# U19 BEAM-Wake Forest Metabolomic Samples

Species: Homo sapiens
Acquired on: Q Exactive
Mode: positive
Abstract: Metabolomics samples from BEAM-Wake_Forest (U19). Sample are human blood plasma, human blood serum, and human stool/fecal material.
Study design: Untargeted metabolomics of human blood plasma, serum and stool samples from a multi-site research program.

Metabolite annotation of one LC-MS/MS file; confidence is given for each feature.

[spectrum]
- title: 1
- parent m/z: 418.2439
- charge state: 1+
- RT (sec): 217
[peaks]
55.0547 7% [C4H7+]
71.0495 32% [C4H7O+]
81.0701 7% [C6H9+]
83.0493 10% [C5H7O+]
83.0857 6% [C6H11+]
93.0699 5% [C7H9+]
95.0492 7% [C6H7O+]
95.0855 6% [C7H11+]
99.0441 100% [C5H7O2+]
100.0474 5%
101.0598 7% [C5H9O2+]
107.0855 6% [C8H11+]
109.0651 5% [C7H9O+]
111.0807 5% [C7H11O+]
121.1013 4% [C9H13+]
123.0806 10% [C8H11O+]
125.0963 5% [C8H13O+]
133.1015 4% [C10H13+]
141.0914 4% [C8H13O2+]
153.0911 4% [C9H13O2+]
167.0705 12% [C9H11O3+]
180.1022 5% [C10H14NO2+]
209.1174 4% [C12H17O3+]
213.1124 4%
227.1275 6% [C12H19O4+]
275.2007 4% [C18H27O2+]
295.1440 28%
383.2053 7%
ID: Ion C20H36NO8+, likely [M+NH4]+ of C20H32O8; structure open.

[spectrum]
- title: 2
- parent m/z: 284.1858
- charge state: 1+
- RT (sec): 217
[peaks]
81.0701 40% [C6H9+]
89.0599 24%
93.0699 40% [C7H9+]
95.0856 40% [C7H11+]
97.0650 17% [C6H9O+]
99.0441 25% [C5H7O2+]
101.0598 33% [C5H9O2+]
105.0700 20% [C8H9+]
107.0857 30% [C8H11+]
109.0650 22% [C7H9O+]
109.1014 19% [C8H13+]
111.0806 21% [C7H11O+]
119.0860 25% [C9H11+]
121.1014 47% [C9H13+]
123.0807 23% [C8H11O+]
133.1014 18% [C10H13+]
137.0964 22% [C9H13O+]
145.1015 18% [C11H13+]
147.1169 22% [C11H15+]
165.0911 39% [C10H13O2+]
183.1020 100% [C10H15O3+]
189.1280 21% [C13H17O+ (loss of C2H9NO3)]
191.1072 20% [C12H15O2+ (loss of C3H11NO2)]
217.0810 22%
231.1381 23% [C15H19O2+ (loss of 2 H2O + NH3)]
249.1488 35% [C15H21O3+ (loss of H2O + NH3)]
249.1849 19%
267.1591 39% [C15H23O4+ (loss of NH3)]
ID: The ion is C15H26NO4+.

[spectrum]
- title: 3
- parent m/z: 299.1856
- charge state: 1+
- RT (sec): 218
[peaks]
71.0494 24% [C4H7O+]
81.0699 56% [C6H9+]
83.0857 37% [C6H11+]
87.0441 36% [C4H7O2+]
89.0597 100% [C4H9O2+]
93.0698 39% [C7H9+]
95.0856 40% [C7H11+]
97.0649 25% [C6H9O+]
97.1012 51% [C7H13+]
99.0441 52% [C5H7O2+]
103.0576 35%
107.0856 37% [C8H11+]
109.0648 31% [C7H9O+]
109.1013 23% [C8H13+]
111.0806 89% [C7H11O+]
119.0857 27% [C9H11+]
121.1014 29% [C9H13+]
123.0809 32% [C8H11O+]
125.0963 59% [C8H13O+]
133.0863 46% [C6H13O3+]
133.1014 24% [C10H13+]
138.1280 25%
141.0914 29% [C8H13O2+]
149.0600 50% [C9H9O2+]
189.1124 23% [C9H17O4+]
263.1641 27% [C16H23O3+ (loss of 2 H2O)]
265.1432 33% [C15H21O4+ (loss of CH6O)]
283.1754 38%
ID: The ion is C16H27O5+.

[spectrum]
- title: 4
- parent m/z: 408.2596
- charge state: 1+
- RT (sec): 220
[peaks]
55.0547 23% [C4H7+]
67.0546 10% [C5H7+]
69.0702 9% [C5H9+]
79.0544 7% [C6H7+]
83.0856 67% [C6H11+]
93.0699 9% [C7H9+]
97.1012 34% [C7H13+]
107.0857 15% [C8H11+]
111.0806 33% [C7H11O+]
123.0807 7% [C8H11O+]
125.0964 48% [C8H13O+]
129.0913 20% [C7H13O2+]
139.0757 10% [C8H11O2+]
143.1070 7% [C8H15O2+]
157.0860 19% [C8H13O3+]
171.1017 18% [C9H15O3+]
175.0967 27% [C8H15O4+]
189.1124 25% [C9H17O4+]
203.1283 21% [C10H19O4+]
213.1125 23% [C11H17O4+]
217.1435 30% [C11H21O4+]
227.1279 31%
231.1227 29% [C11H19O5+]
245.1384 61% [C12H21O5+]
246.1417 10%
355.2117 24% [C19H31O6+ (loss of 2 H2O + NH3)]
373.2220 100% [C19H33O7+ (loss of H2O + NH3)]
374.2254 26%
ID: Ion C19H38NO8+, likely [M+NH4]+ of C19H34O8; structure open.

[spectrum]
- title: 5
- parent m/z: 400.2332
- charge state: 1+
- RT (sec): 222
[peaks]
55.0547 20% [C4H7+]
71.0494 37% [C4H7O+]
72.0811 29%
81.0701 31% [C6H9+]
93.0700 30% [C7H9+]
95.0856 34% [C7H11+]
97.0649 24% [C6H9O+]
99.0442 100% [C5H7O2+]
101.0598 29% [C5H9O2+]
107.0856 40% [C8H11+]
109.0650 22% [C7H9O+]
119.0859 21% [C9H11+]
121.1013 31% [C9H13+]
123.0807 41% [C8H11O+]
125.0965 25% [C8H13O+]
126.0916 25%
135.0807 21% [C9H11O+]
137.0966 25% [C9H13O+]
149.0964 22% [C10H13O+]
153.0910 31% [C9H13O2+]
165.0912 59% [C10H13O2+]
167.1067 21% [C10H15O2+]
183.1022 64% [C10H15O3+]
193.1231 22% [C12H17O2+]
223.1329 21% [C13H19O3+]
267.1594 24% [C15H23O4+]
347.1860 56% [C20H27O5+ (loss of 2 H2O + NH3)]
365.1961 57% [C20H29O6+ (loss of H2O + NH3)]
ID: The ion is C20H34NO7+.

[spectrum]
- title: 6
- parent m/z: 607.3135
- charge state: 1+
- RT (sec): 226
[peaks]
89.0599 13%
95.0493 9% [C6H7O+]
108.0809 12% [C7H10N+]
124.0762 10% [C7H10NO+]
133.0863 12%
150.0917 11% [C9H12NO+]
168.1023 27% [C9H14NO2+]
180.1022 100% [C10H14NO2+]
182.0817 9% [C9H12NO3+]
229.1338 11% [C14H17N2O+]
289.1545 22% [C16H21N2O3+]
293.1868 9% [C16H25N2O3+]
299.1392 72% [C17H19N2O3+]
301.1551 54% [C17H21N2O3+]
302.1584 9%
303.1702 40% [C17H23N2O3+]
333.1842 35% [C21H23N3O+•]
346.1912 51% [C22H24N3O+]
347.1949 15%
348.2068 54% [C22H26N3O+]
349.2097 15%
392.1973 19% [C23H26N3O3+]
406.2119 28% [C24H28N3O3+]
421.2359 11% [C25H31N3O3+•]
464.2184 70% [C26H30N3O5+]
465.2245 37%
466.2298 17%
589.3012 16% [C33H41N4O6+ (loss of H2O)]
ID: Ion C33H43N4O7+, likely [M+H]+ of C33H42N4O7; structure open.

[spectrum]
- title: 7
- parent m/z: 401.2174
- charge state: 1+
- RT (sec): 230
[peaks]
55.0548 38% [C4H7+]
67.0546 9% [C5H7+]
69.0339 8% [C4H5O+]
69.0702 15% [C5H9+]
79.0545 9% [C6H7+]
81.0701 8% [C6H9+]
83.0857 100% [C6H11+]
84.0890 9%
93.0700 10% [C7H9+]
95.0856 7% [C7H11+]
97.1013 62% [C7H13+]
99.0442 13% [C5H7O2+]
107.0857 21% [C8H11+]
111.0806 43% [C7H11O+]
123.0806 7% [C8H11O+]
125.0964 75% [C8H13O+]
129.0912 10% [C7H13O2+]
135.0809 8% [C9H11O+]
139.0758 14% [C8H11O2+]
157.0861 27% [C8H13O3+]
165.0911 7% [C10H13O2+]
171.1017 22% [C9H15O3+]
175.0968 41% [C8H15O4+]
189.1126 31% [C9H17O4+]
213.1125 30% [C11H17O4+]
227.1279 41% [C12H19O4+]
383.2066 8% [C20H31O7+ (loss of H2O)]
401.2171 25% [C20H33O8+ (precursor)]
ID: Tentative composition C20H33O8+.

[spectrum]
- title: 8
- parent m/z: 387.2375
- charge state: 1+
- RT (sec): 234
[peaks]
55.0548 35% [C4H7+]
67.0547 19% [C5H7+]
69.0703 14% [C5H9+]
79.0545 23% [C6H7+]
81.0700 19% [C6H9+]
83.0857 33% [C6H11+]
89.0598 28% [C4H9O2+]
93.0700 21% [C7H9+]
95.0855 18% [C7H11+]
97.1013 81% [C7H13+]
99.0442 29% [C5H7O2+]
107.0857 42% [C8H11+]
109.1013 19% [C8H13+]
119.0858 17% [C9H11+]
123.0805 23% [C8H11O+]
125.0964 100% [C8H13O+]
133.0862 19% [C6H13O3+]
135.0810 14% [C9H11O+]
137.0965 15% [C9H13O+]
143.1069 18% [C8H15O2+]
153.0913 16% [C9H13O2+]
165.0911 31% [C10H13O2+]
171.1016 28% [C9H15O3+]
183.1020 41% [C10H15O3+]
189.1125 46% [C9H17O4+]
227.1277 16% [C12H19O4+]
353.2316 18%
387.2379 26% [C20H35O7+ (precursor)]
ID: The ion is C20H35O7+.

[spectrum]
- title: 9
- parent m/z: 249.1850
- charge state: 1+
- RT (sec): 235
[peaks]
67.0546 26% [C5H7+]
79.0545 38% [C6H7+]
81.0700 36% [C6H9+]
85.0651 15% [C5H9O+]
91.0544 20% [C7H7+]
93.0700 58% [C7H9+]
95.0857 40% [C7H11+]
97.0651 15% [C6H9O+]
105.0702 16% [C8H9+]
107.0856 75% [C8H11+]
109.1015 14% [C8H13+]
119.0856 22% [C9H11+]
121.1014 98% [C9H13+]
123.0810 15% [C8H11O+]
125.0965 15% [C8H13O+]
131.0861 19% [C10H11+]
133.1015 26% [C10H13+]
134.0971 13%
135.0810 14% [C9H11O+]
135.1171 33% [C10H15+]
137.0966 22% [C9H13O+]
145.1016 17% [C11H13+]
149.0965 20% [C10H13O+]
149.1329 14% [C11H17+]
167.1433 18% [C11H19O+ (loss of C5H6O)]
185.1544 13% [C11H21O2+ (loss of C5H4)]
231.1749 13% [C16H23O+ (loss of H2O)]
249.1851 100% [C16H25O2+ (precursor)]
ID: Formula only (level 4): ion C16H25O2+; adduct uncertain.

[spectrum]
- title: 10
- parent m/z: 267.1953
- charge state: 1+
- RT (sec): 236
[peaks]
69.0703 31% [C5H9+]
79.0545 24% [C6H7+]
81.0701 53% [C6H9+]
83.0857 30% [C6H11+]
93.0700 44% [C7H9+]
95.0856 58% [C7H11+]
97.0650 26% [C6H9O+]
99.0443 28% [C5H7O2+]
107.0858 50% [C8H11+]
109.1014 33% [C8H13+]
111.0808 28% [C7H11O+]
119.0857 30% [C9H11+]
121.1015 100% [C9H13+]
123.0806 42% [C8H11O+]
125.0966 24% [C8H13O+]
131.0861 28% [C10H11+]
133.1015 60% [C10H13+]
135.0809 24% [C9H11O+]
135.1174 38% [C10H15+]
137.0003 36%
137.0966 36% [C9H13O+]
145.1017 26% [C11H13+]
147.1172 29% [C11H15+]
149.0966 28% [C10H13O+]
153.0914 26% [C9H13O2+]
209.1175 29% [C12H17O3+ (loss of C4H10)]
249.1490 26%
249.1850 85% [C16H25O2+ (loss of H2O)]
ID: The ion is C16H27O3+.

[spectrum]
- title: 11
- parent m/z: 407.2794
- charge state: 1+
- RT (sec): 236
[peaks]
81.0700 30% [C6H9+]
95.0856 34% [C7H11+]
97.0648 18% [C6H9O+]
99.0441 24% [C5H7O2+]
105.0700 21% [C8H9+]
107.0857 28% [C8H11+]
109.1016 27% [C8H13+]
111.0807 23% [C7H11O+]
119.0857 26% [C9H11+]
121.1016 34% [C9H13+]
123.0807 20% [C8H11O+]
125.0964 31% [C8H13O+]
133.1017 20% [C10H13+]
145.1014 20% [C11H13+]
147.1171 23% [C11H15+]
149.0965 36% [C10H13O+]
213.1646 25% [C16H21+]
307.2422 24% [C23H31+]
325.2528 43% [C23H33O+ (loss of CH6O4)]
335.2375 31% [C24H31O+ (loss of H8O4)]
336.2407 17%
343.2634 50% [C23H35O2+ (loss of CH2O2 + H2O)]
353.2478 100% [C24H33O2+ (loss of 3 H2O)]
354.2520 28%
371.2578 70% [C24H35O3+ (loss of 2 H2O)]
372.2617 24%
389.2684 49% [C24H37O4+ (loss of H2O)]
390.2724 20%
ID: The ion is C24H39O5+.

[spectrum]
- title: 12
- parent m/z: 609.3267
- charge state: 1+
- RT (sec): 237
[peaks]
55.0548 2%
89.0599 3%
91.8876 2%
91.8907 2%
108.0808 5% [C7H10N+]
109.0650 2%
126.0916 3%
138.0918 2%
150.0916 18% [C9H12NO+]
166.0862 7% [C9H12NO2+]
168.1022 42% [C9H14NO2+]
180.1022 100% [C10H14NO2+]
181.1056 8%
245.1288 6% [C14H17N2O2+]
273.1597 4%
275.1760 7% [C16H23N2O2+]
287.1393 28% [C16H19N2O3+]
288.1424 6%
293.1861 22% [C16H25N2O3+]
293.2137 2%
301.1548 84% [C17H21N2O3+]
302.1581 19%
303.1588 2%
305.1498 39% [C16H21N2O4+]
305.1859 7% [C17H25N2O3+]
306.1532 6%
526.5792 2%
582.4138 2%
ID: The ion is C33H45N4O7+.

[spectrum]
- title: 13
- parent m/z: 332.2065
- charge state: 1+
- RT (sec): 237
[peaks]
60.0448 11%
67.0545 16% [C5H7+]
69.0702 10% [C5H9+]
71.0858 11% [C5H11+]
81.0701 38% [C6H9+]
83.0857 12% [C6H11+]
93.0700 16% [C7H9+]
95.0856 24% [C7H11+]
97.1013 16% [C7H13+]
107.0857 15% [C8H11+]
109.0651 33% [C7H9O+]
109.1014 23% [C8H13+]
111.0441 11% [C6H7O2+]
121.1015 13% [C9H13+]
125.0965 20% [C8H13O+]
127.0757 57% [C7H11O2+]
133.1015 11% [C10H13+]
137.0601 100% [C8H9O2+]
138.0634 10%
141.0916 11% [C8H13O2+]
149.0599 69% [C9H9O2+]
153.0915 11% [C9H13O2+]
155.0705 49% [C8H11O3+]
173.0812 78% [C8H13O4+]
189.1125 11% [C9H17O4+]
279.2321 15%
297.1700 10% [C16H25O5+ (loss of H2O + NH3)]
315.1797 56% [C16H27O6+ (loss of NH3)]
ID: The ion is C16H30NO6+.

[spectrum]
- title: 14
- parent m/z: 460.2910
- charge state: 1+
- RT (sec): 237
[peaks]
59.0496 78% [C3H7O+]
71.0495 31% [C4H7O+]
73.0287 35% [C3H5O2+]
81.0700 32% [C6H9+]
83.0492 51% [C5H7O+]
85.0650 28% [C5H9O+]
87.0442 24% [C4H7O2+]
89.0598 89% [C4H9O2+]
93.0699 42% [C7H9+]
95.0493 44% [C6H7O+]
95.0856 27% [C7H11+]
99.0441 48% [C5H7O2+]
107.0857 33% [C8H11+]
109.0650 23% [C7H9O+]
119.0858 24% [C9H11+]
121.0650 100% [C8H9O+]
123.0806 30% [C8H11O+]
124.1124 28%
125.0964 59% [C8H13O+]
133.0862 46% [C6H13O3+]
133.1015 23% [C10H13+]
135.0807 27% [C9H11O+]
153.0912 31% [C9H13O2+]
163.1117 25% [C11H15O+]
165.0912 39% [C10H13O2+]
180.1022 23% [C10H14NO2+]
209.1178 36% [C12H17O3+]
227.1280 27% [C12H19O4+]
ID: The ion is C23H42NO8+.

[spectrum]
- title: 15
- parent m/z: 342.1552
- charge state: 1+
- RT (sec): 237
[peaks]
71.0495 8% [C4H7O+]
81.0701 11% [C6H9+]
89.0598 12% [C4H9O2+]
93.0700 11% [C7H9+]
95.0857 12% [C7H11+]
97.0649 12% [C6H9O+]
99.0442 15% [C5H7O2+]
105.0336 17% [C7H5O+]
107.0857 9% [C8H11+]
109.1015 12% [C8H13+]
119.0859 8% [C9H11+]
121.1015 7% [C9H13+]
123.0805 9% [C8H11O+]
125.0963 9% [C8H13O+]
133.0863 9% [C6H13O3+]
137.0965 9% [C9H13O+]
149.0600 100% [C9H9O2+]
150.0633 9%
151.1119 6% [C10H15O+]
153.0913 10% [C9H13O2+]
159.0652 23% [C7H11O4+]
163.0754 30% [C10H11O2+]
163.1117 8% [C11H15O+]
209.1171 9% [C12H17O3+]
267.1592 25% [C15H23O4+ (loss of CHNO3)]
289.1797 16%
307.1904 8%
325.2010 8%
ID: Ion C16H24NO7+, likely [M+NH4]+ of C16H20O7; structure open.

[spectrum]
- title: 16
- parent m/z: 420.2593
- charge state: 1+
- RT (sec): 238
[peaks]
55.0547 32% [C4H7+]
67.0546 26% [C5H7+]
81.0701 31% [C6H9+]
83.0858 27% [C6H11+]
93.0700 28% [C7H9+]
95.0856 100% [C7H11+]
97.0649 18% [C6H9O+]
97.1013 62% [C7H13+]
107.0858 28% [C8H11+]
109.1015 36% [C8H13+]
124.0395 25%
125.0964 89% [C8H13O+]
133.1014 21% [C10H13+]
149.0599 31% [C9H9O2+]
153.0912 17% [C9H13O2+]
167.1073 23% [C10H15O2+]
171.1018 24% [C9H15O3+]
189.1127 50% [C9H17O4+]
215.1280 26% [C11H19O4+]
217.1435 24% [C11H21O4+]
227.1279 95% [C12H19O4+]
237.0759 26%
245.1384 60% [C12H21O5+]
277.2163 20% [C18H29O2+]
295.1442 67%
295.2267 30% [C18H31O3+]
385.2225 37% [C20H33O7+ (loss of H2O + NH3)]
387.2369 33%
ID: The ion is C20H38NO8+.

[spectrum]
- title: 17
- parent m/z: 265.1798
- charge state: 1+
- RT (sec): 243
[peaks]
67.0546 39% [C5H7+]
79.0544 16% [C6H7+]
81.0700 69% [C6H9+]
93.0699 35% [C7H9+]
95.0855 100% [C7H11+]
99.0439 31% [C5H7O2+]
105.0699 19% [C8H9+]
107.0857 30% [C8H11+]
109.0649 47% [C7H9O+]
109.1014 56% [C8H13+]
119.0856 27% [C9H11+]
121.1013 29% [C9H13+]
122.0714 19%
123.0806 20% [C8H11O+]
123.1170 14% [C9H15+]
125.0599 24% [C7H9O2+]
133.1015 17% [C10H13+]
135.1170 19% [C10H15+]
137.0964 25% [C9H13O+]
139.0758 52% [C8H11O2+]
145.1015 26% [C11H13+]
149.0963 17% [C10H13O+]
153.0910 35% [C9H13O2+]
161.0960 24% [C11H13O+]
167.1066 18% [C10H15O2+ (loss of C6H10O)]
201.1643 25% [C15H21+ (loss of CH2O2 + H2O)]
207.1019 39% [C12H15O3+ (loss of C4H10)]
265.1800 57% [C16H25O3+ (precursor)]
ID: The ion is C16H25O3+. Possibly formed in the source.

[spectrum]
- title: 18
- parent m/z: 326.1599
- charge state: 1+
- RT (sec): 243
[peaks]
57.0704 6% [C4H9+]
69.0702 5% [C5H9+]
71.0495 5% [C4H7O+]
81.0701 6% [C6H9+]
89.0597 7% [C4H9O2+]
93.0700 6% [C7H9+]
95.0856 8% [C7H11+]
99.0441 27% [C5H7O2+]
105.0337 7% [C7H5O+]
107.0859 7% [C8H11+]
109.0651 6% [C7H9O+]
109.1013 6% [C8H13+]
111.0805 7% [C7H11O+]
119.0858 6% [C9H11+]
121.1014 8% [C9H13+]
123.0807 7% [C8H11O+]
125.0965 7% [C8H13O+]
133.1015 5% [C10H13+]
135.0209 19%
135.1169 5% [C10H15+]
137.0966 5% [C9H13O+]
143.0706 25% [C7H11O3+]
149.0600 100% [C9H9O2+]
150.0632 11%
155.1068 6% [C9H15O2+]
193.1227 5% [C12H17O2+]
207.1382 5% [C13H19O2+]
291.1959 8%
ID: Ion C16H24NO6+, likely [M+NH4]+ of C16H20O6; structure open. Likely class: Benzene and substituted derivatives.
Chance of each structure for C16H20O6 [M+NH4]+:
- CC(=O)CCC(=O)OCCOCCOC(=O)c1ccccc1 (in silico): 0.14
- none of these: 0.86

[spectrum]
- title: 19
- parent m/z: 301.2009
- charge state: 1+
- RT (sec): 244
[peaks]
67.0546 35% [C5H7+]
69.0702 15% [C5H9+]
81.0700 83% [C6H9+]
83.0857 16% [C6H11+]
93.0700 12% [C7H9+]
95.0856 79% [C7H11+]
97.1013 12% [C7H13+]
109.1014 64% [C8H13+]
112.0759 30%
119.0858 23% [C9H11+]
121.1014 33% [C9H13+]
123.0808 16% [C8H11O+]
123.1171 25% [C9H15+]
135.1171 36% [C10H15+]
137.0965 26% [C9H13O+]
137.1329 11% [C10H17+]
139.0758 13% [C8H11O2+]
145.1016 13% [C11H13+]
181.1225 15% [C11H17O2+]
201.1643 100% [C15H21+]
202.1677 16%
219.1744 66% [C15H23O+ (loss of CH6O4)]
220.1781 13%
237.1850 94% [C15H25O2+ (loss of CH2O2 + H2O)]
238.1884 13%
247.1692 18% [C16H23O2+ (loss of 3 H2O)]
265.1798 25% [C16H25O3+ (loss of 2 H2O)]
283.1906 14% [C16H27O4+ (loss of H2O)]
ID: Ion C16H29O5+, likely [M+H]+ of C16H28O5; structure open.
Chance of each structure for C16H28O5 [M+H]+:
- O=C(O)CCCCCCCC(=O)CCCCCCC(=O)O (in silico): 0.11
- none of these: 0.89

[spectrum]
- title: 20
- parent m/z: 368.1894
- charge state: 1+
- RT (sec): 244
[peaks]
67.0546 16% [C5H7+]
79.0543 18% [C6H7+]
81.0700 21% [C6H9+]
86.0060 12% [C3H4NS+]
91.0543 14% [C7H7+]
93.0699 19% [C7H9+]
95.0856 26% [C7H11+]
99.0441 14% [C5H7O2+]
105.0702 17% [C8H9+]
107.0857 16% [C8H11+]
109.1014 14% [C8H13+]
116.0707 37% [C5H10NO2+]
117.0702 10% [C9H9+]
119.0858 15% [C9H11+]
121.1014 16% [C9H13+]
123.0807 13% [C8H11O+]
125.0963 10% [C8H13O+]
132.0117 84% [C4H6NO2S+]
133.1014 17% [C10H13+]
135.1171 9% [C10H15+]
187.1488 10% [C14H19+]
192.0332 13% [C6H10NO4S+]
262.1626 11% [C16H24NS+]
308.1680 43% [C17H26NO2S+ (loss of C2H4O2)]
309.1716 11%
322.1835 36% [C18H28NO2S+ (loss of CH2O2)]
333.1701 16%
368.1899 100% [C19H30NO4S+ (precursor)]
ID: Ion C19H30NO4S+, likely [M+H]+ of C19H29NO4S; structure open.
